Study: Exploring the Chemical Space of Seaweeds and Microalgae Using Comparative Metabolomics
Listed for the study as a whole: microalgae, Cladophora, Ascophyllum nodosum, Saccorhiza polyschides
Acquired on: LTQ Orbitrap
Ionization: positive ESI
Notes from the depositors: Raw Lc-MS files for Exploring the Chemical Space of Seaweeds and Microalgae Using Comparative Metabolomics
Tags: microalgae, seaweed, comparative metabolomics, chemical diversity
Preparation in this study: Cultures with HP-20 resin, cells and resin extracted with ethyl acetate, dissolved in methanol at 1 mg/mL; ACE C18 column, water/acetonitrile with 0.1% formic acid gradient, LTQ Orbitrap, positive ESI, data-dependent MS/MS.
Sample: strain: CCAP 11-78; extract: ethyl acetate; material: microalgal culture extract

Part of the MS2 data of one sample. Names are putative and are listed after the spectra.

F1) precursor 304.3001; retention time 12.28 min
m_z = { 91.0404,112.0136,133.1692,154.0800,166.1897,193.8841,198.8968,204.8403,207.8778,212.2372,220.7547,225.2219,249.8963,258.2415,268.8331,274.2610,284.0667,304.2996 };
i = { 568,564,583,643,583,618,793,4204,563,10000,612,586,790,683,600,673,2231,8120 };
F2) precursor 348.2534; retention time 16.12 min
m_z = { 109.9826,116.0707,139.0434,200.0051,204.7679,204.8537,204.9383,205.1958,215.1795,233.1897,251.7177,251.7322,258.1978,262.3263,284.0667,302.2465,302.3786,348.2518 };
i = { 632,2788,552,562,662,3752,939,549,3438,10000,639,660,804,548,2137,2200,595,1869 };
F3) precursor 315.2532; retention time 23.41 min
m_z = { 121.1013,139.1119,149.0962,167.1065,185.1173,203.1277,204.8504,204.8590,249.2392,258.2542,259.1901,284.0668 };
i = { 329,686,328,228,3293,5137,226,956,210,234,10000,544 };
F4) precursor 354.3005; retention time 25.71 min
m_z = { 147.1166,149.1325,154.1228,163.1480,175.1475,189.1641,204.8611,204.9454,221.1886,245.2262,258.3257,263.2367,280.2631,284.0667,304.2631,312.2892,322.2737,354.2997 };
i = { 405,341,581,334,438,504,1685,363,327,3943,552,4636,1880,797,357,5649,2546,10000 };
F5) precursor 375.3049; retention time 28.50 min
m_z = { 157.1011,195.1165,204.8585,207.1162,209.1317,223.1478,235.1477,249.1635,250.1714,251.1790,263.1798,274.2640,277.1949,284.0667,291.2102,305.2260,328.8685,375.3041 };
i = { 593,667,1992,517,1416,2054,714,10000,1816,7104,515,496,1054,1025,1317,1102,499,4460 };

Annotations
F1 (304.3001): Ion formula C21H38N+; adduct and structure open.
Peak formulas, by exact mass: 212.2372 C14H30N+ (loss of C7H8) | 304.2996 precursor
F2 (348.2534): Ion formula C21H34NO3+; adduct and structure open.
Peak formulas, by exact mass: 116.0707 C5H10NO2+ | 205.1958 C15H25+ | 215.1795 C16H23+ | 233.1897 C16H25O+ | 348.2518 precursor
F3 (315.2532): C18H34O4, [M+H]+: Dibutyl sebacate or an isomer (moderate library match). CCCCOC(=O)CCCCCCCCC(=O)OCCCC.
Peak formulas, by exact mass: 121.1013 C9H13+ | 139.1119 C9H15O+ | 149.0962 C10H13O+ | 167.1065 C10H15O2+ | 185.1173 C10H17O3+ | 203.1277 C10H19O4+ | 259.1901 C14H27O4+ (loss of C4H8)
F4 (354.3005): Likely formula C21H39NO3 ([M+H]+, ion C21H40NO3+).
Peak formulas, by exact mass: 147.1166 C11H15+ | 149.1325 C11H17+ | 154.1228 C9H16NO+ | 163.1480 C12H19+ | 175.1475 C13H19+ | 189.1641 C14H21+ | 245.2262 C18H29+ | 263.2367 C18H31O+ (loss of C3H9NO2) | 280.2631 C18H34NO+ (loss of C3H6O2) | 304.2631 C20H34NO+ (loss of CH6O2) | 312.2892 C19H38NO2+ (loss of C2H2O) | 322.2737 C20H36NO2+ (loss of CH4O) | 354.2997 precursor
F5 (375.3049): Ion formula C28H39+; adduct and structure open.
Peak formulas, by exact mass: 157.1011 C12H13+ | 195.1165 C15H15+ | 207.1162 C16H15+ | 209.1317 C16H17+ | 223.1478 C17H19+ | 235.1477 C18H19+ | 249.1635 C19H21+ | 250.1714 C19H22+• | 251.1790 C19H23+ | 263.1798 C20H23+ | 277.1949 C21H25+ (loss of C7H14) | 291.2102 C22H27+ (loss of C6H12) | 305.2260 C23H29+ (loss of C5H10) | 375.3041 precursor
